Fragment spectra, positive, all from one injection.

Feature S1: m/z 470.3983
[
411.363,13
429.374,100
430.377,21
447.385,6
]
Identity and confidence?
Ion formula C31H52NO2+; adduct and structure open. This ion alone may not settle the call. (p = 0.94). RT 15.4 min.
Peak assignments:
  429.374: C29H49O2+ loss of C2H3N
  411.363: C29H47O+ loss of C2H5NO

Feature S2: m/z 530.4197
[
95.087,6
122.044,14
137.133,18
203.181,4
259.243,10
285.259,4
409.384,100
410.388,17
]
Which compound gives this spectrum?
Likely formula C33H52O4 ([M+NH4]+, ion C33H56NO4+). (p = 0.93). RT 15.5 min.
Peak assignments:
  409.384: C30H49+
  285.259: C21H33+
  259.243: C19H31+
  137.133: C10H17+

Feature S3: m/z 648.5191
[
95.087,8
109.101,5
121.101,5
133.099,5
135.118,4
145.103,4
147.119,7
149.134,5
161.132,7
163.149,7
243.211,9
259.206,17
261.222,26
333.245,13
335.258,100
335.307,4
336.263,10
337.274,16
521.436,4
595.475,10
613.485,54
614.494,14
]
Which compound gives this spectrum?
Ion formula probably C39H70NO6+. RT 15.5 min.
Peak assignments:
  614.494: C39H66O5+•
  613.485: C39H65O5+ loss of H2O + NH3
  595.475: C39H63O4+ loss of 2 H2O + NH3
  521.436: C36H57O2+
  337.274: C21H37O3+
  335.258: C21H35O3+
  261.222: C18H29O+
  259.206: C18H27O+
  243.211: C18H27+
  163.149: C12H19+
  161.132: C12H17+
  135.118: C10H15+
  121.101: C9H13+
  109.101: C8H13+
  95.087: C7H11+

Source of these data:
Organism or sample type: Euphorbia cyparissias
Mass spectrometer: Maxis II q-TOF
Preparation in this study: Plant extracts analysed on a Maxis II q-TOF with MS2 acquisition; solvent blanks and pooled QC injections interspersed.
Project: Various plant parts
